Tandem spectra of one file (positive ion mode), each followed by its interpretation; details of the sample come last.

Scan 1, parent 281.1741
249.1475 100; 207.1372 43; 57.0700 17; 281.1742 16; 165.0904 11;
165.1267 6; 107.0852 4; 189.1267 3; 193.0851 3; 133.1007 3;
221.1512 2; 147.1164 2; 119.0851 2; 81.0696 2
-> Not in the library, but it fragments like Methyl jasmonate (CCC=CCC1C(=O)CCC1CC(=O)OC) offset by +56.0262 = +C3H4O. 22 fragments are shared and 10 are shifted. Likely C16H24O4, observed as [M+H]+. The formula is firmer than the structure. Elutes at 584 s.

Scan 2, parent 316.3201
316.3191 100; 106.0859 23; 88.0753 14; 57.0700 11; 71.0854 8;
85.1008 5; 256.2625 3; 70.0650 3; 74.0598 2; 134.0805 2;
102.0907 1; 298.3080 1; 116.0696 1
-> Composition C19H42NO2+; not identified further. Estimated probability 1.00. Elutes at 584 s.

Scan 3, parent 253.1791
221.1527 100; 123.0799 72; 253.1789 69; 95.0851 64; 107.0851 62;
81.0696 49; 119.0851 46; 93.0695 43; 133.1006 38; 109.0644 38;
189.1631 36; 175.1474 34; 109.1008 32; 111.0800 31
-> Peaks explained: 221.1527 C14H21O2+, 123.0799 C8H11O+, 119.0851 C9H11+, 107.0851 C8H11+, 95.0851 C7H11+, 81.0696 C6H9+. Composition C15H25O3+; not identified further. Estimated probability 1.00. Elutes at 585 s.

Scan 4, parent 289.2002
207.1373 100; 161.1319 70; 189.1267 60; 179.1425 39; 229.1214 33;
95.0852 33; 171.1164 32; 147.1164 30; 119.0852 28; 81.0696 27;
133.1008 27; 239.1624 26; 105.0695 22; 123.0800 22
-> Ion C15H29O5+, likely [M+H]+ of C15H28O5; structure open. Estimated probability 0.97. Elutes at 586 s.

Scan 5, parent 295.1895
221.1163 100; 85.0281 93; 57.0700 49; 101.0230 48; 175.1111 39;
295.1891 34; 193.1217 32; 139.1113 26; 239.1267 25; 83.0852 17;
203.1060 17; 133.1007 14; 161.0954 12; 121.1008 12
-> Fragment formulas: 221.1163 C13H17O3+, 193.1217 C12H17O2+, 175.1111 C12H15O+, 101.0230 C4H5O3+, 85.0281 C4H5O2+, 57.0700 C4H9+. Ion C17H27O4+, likely [M+H]+ of C17H26O4; structure open. Estimated probability 0.88. Elutes at 587 s.

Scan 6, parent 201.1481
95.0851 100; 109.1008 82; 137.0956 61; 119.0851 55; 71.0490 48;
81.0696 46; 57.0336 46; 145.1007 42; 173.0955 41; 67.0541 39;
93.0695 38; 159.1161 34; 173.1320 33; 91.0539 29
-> Peaks explained: 109.1008 C8H13+, 95.0851 C7H11+. Composition C11H21O3+; not identified further. Possibly formed in the source. Estimated probability 1.00. Elutes at 587 s.

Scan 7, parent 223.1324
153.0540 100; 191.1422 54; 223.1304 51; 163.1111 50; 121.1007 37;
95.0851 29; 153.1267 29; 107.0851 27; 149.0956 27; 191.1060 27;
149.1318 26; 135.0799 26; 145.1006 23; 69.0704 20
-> Unknown. Elutes at 588 s.

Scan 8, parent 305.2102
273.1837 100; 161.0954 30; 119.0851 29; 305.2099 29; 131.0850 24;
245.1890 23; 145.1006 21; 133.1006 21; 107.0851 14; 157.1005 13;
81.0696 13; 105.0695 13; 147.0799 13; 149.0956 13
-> Composition C19H29O3+; not identified further. Estimated probability 1.00. Elutes at 588 s.

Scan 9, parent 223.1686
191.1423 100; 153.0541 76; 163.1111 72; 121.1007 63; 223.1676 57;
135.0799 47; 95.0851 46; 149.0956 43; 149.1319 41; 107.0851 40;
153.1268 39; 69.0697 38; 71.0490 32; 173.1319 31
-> Peaks explained: 191.1423 C13H19O+, 163.1111 C11H15O+, 135.0799 C9H11O+, 121.1007 C9H13+. Composition C14H23O2+; not identified further. Estimated probability 0.99. Elutes at 589 s.

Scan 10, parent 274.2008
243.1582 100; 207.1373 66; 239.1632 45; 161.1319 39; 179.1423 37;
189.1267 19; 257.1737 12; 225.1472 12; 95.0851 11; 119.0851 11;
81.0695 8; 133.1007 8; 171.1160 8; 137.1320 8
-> Main product ions: 243.1582 C13H23O4+, 207.1373 C13H19O2+. Composition C14H28NO4+; not identified further. Estimated probability 1.00. Elutes at 589 s.

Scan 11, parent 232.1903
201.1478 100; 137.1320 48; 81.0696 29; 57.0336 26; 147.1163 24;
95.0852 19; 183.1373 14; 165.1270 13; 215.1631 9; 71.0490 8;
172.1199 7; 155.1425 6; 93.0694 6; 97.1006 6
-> Composition C12H26NO3+; not identified further. Likely class: Fatty Acyls. Estimated probability 1.00. Elutes at 589 s.

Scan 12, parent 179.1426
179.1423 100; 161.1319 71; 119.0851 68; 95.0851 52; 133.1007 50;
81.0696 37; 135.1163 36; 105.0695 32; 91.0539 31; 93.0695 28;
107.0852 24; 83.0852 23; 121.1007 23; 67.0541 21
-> Composition C12H19O+; not identified further. Estimated probability 1.00. May be an in-source fragment of scan 10. Elutes at 590 s.

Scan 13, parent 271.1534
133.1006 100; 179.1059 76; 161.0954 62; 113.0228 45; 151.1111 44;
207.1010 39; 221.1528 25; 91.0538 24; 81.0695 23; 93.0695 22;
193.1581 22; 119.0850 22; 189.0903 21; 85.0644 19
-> Main product ions: 207.1010 C12H15O3+, 179.1059 C11H15O2+, 161.0954 C11H13O+, 151.1111 C10H15O+, 133.1006 C10H13+, 113.0228 C5H5O3+. Ion C14H23O5+, likely [M+H]+ of C14H22O5; structure open. Estimated probability 0.94. Elutes at 590 s.
Ranked candidates for C14H22O5 [M+H]+: dimethyl 4-oxododec-2-enedioate, COC(=O)C=CC(=O)CCCCCCCC(=O)OC 0.27; something else 0.73

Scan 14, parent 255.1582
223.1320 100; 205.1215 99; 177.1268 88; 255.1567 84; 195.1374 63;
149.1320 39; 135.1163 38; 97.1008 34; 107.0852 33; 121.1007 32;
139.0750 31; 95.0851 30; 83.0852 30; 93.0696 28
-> Composition C14H23O4+; not identified further. Possibly formed in the source. Estimated probability 1.00. Elutes at 590 s.

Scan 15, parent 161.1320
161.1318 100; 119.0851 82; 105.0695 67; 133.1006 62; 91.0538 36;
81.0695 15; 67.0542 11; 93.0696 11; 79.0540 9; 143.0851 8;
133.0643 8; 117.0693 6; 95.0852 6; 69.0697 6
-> Composition C12H17+; not identified further. Estimated probability 0.99. Elutes at 590 s.

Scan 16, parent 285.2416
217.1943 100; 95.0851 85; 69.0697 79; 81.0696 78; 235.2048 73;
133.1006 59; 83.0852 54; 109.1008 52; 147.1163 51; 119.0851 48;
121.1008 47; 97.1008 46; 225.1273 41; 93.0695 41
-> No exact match. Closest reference: Methyl 12-hydroxyoctadecanoate, CCCCCCC(O)CCCCCCCCCCC(=O)OC ([M+H]+ 315.2894), shifted by -30.0470 (-C2H6). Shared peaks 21, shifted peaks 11. Formula C17H32O3, [M+H]+. The scaffold is a hypothesis. Elutes at 591 s.

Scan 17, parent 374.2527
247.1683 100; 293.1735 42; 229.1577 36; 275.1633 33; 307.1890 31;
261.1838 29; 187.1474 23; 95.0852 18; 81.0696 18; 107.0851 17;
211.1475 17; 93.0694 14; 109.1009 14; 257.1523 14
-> Composition C19H36NO6+; not identified further. Estimated probability 1.00. Elutes at 591 s.

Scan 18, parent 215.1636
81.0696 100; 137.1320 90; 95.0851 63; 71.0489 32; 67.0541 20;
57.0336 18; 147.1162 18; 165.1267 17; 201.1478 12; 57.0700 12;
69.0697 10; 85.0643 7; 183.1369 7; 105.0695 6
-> Ion C12H23O3+, likely [M+H]+ of C12H22O3; structure open. Estimated probability 0.95. Elutes at 592 s.

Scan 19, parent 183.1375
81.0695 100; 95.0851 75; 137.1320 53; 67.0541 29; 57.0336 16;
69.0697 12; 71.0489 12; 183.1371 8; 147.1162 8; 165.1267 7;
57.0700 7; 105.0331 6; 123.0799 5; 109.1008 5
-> Assigned ions: 137.1320 C10H17+, 95.0851 C7H11+, 81.0695 C6H9+. Ion C11H19O2+, likely [M+H]+ of C11H18O2; structure open. Estimated probability 0.84. Elutes at 592 s.

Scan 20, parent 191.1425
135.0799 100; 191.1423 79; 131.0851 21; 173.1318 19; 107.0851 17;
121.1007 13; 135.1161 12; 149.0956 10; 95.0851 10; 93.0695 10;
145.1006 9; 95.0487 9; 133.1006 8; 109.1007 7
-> Composition C13H19O+; not identified further. Estimated probability 1.00. Elutes at 593 s.

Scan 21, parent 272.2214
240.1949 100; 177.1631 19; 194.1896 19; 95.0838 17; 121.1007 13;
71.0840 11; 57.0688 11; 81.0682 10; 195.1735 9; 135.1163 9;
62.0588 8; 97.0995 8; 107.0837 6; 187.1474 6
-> Composition C15H30NO3+; not identified further. This ion alone may not settle the call. Estimated probability 0.95. Elutes at 593 s.

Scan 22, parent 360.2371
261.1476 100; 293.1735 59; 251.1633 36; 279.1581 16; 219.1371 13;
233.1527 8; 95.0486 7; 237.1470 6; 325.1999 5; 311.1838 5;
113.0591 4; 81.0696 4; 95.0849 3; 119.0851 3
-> Fragments: 293.1735 C17H25O4+, 279.1581 C16H23O4+, 261.1476 C16H21O3+, 251.1633 C15H23O3+. Ion C18H34NO6+, likely [M+NH4]+ of C18H30O6; structure open. Estimated probability 0.99. Elutes at 593 s.

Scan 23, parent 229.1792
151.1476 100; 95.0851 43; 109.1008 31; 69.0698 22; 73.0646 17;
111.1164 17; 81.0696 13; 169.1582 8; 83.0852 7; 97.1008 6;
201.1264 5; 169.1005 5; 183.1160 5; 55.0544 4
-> Assigned ions: 151.1476 C11H19+, 109.1008 C8H13+, 95.0851 C7H11+. Ion C13H25O3+, likely [M+H]+ of C13H24O3; structure open. Estimated probability 0.95. Elutes at 597 s.

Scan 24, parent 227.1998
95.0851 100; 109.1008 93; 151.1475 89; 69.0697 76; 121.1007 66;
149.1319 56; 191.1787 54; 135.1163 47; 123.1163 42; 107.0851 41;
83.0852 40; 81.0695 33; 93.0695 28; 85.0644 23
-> Ion C14H27O2+, likely [M+H]+ of C14H26O2; structure open. Estimated probability 0.95. Elutes at 598 s.

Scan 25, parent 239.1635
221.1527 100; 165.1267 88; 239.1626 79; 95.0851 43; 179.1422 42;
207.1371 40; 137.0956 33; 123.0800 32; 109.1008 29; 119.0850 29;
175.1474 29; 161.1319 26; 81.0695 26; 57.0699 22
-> Composition C14H23O3+; not identified further. Estimated probability 1.00. Elutes at 598 s.

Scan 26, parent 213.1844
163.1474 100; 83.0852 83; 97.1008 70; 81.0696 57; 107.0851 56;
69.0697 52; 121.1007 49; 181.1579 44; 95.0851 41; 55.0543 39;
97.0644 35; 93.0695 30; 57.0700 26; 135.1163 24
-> Composition C13H25O2+; not identified further. Estimated probability 1.00. Elutes at 598 s.
Ranked candidates for C13H26O3 [M+H-H2O]+: methyl 5-hydroxydodecanoate, CCCCCCCC(O)CCCC(=O)OC 0.07; methyl 10-hydroxydodecanoate, CCC(O)CCCCCCCCC(=O)OC 0.05; methyl 4-hydroxydodecanoate, CCCCCCCCC(O)CCC(=O)OC 0.03; something else 0.85

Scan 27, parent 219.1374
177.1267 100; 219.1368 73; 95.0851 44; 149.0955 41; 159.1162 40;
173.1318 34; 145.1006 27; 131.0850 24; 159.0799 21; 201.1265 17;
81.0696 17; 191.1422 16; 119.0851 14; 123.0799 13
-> Composition C14H19O2+; not identified further. Estimated probability 1.00. Elutes at 598 s.

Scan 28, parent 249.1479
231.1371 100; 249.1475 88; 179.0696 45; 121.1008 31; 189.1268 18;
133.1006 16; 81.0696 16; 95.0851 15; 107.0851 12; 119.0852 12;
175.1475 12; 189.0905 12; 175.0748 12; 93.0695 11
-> Composition C15H21O3+; not identified further. Estimated probability 1.00. Elutes at 600 s.

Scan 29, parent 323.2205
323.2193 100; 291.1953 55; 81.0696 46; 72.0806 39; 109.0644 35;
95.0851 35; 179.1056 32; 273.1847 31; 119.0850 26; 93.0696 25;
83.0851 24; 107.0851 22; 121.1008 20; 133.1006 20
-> Composition C19H31O4+; not identified further. Estimated probability 1.00. Elutes at 600 s.

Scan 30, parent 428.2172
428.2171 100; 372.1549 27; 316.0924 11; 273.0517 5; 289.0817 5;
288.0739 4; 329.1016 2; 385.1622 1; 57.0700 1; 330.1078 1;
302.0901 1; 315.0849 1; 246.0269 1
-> No confident match or formula. Elutes at 601 s.

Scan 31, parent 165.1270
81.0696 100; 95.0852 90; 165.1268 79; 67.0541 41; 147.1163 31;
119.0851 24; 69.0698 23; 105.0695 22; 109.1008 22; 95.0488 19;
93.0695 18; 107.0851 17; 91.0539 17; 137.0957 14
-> Peaks explained: 95.0852 C7H11+, 81.0696 C6H9+, 67.0541 C5H7+. Composition C11H17O+; not identified further. Estimated probability 1.00. May be an in-source fragment of scan 25. Elutes at 601 s.

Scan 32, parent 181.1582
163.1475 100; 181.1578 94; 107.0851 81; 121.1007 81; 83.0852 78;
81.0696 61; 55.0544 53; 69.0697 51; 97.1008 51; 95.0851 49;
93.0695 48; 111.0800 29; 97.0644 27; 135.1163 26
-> Composition C12H21O+; not identified further. Estimated probability 1.00. Elutes at 601 s.

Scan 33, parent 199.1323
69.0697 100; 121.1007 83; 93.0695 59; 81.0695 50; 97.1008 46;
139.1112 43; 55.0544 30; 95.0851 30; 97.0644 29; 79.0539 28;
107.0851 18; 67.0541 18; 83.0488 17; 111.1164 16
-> Main product ions: 121.1007 C9H13+, 93.0695 C7H9+, 69.0697 C5H9+. Composition C11H19O3+; not identified further. Estimated probability 1.00. Elutes at 602 s.

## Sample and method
Source given for the study: environmental samples
Study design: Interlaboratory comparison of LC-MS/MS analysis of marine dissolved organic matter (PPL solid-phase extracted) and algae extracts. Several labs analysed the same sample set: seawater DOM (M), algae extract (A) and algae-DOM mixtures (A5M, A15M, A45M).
Sample: extract: PPL solid-phase extraction; material: algae extract 45% in marine DOM; method: laboratory 16
Study: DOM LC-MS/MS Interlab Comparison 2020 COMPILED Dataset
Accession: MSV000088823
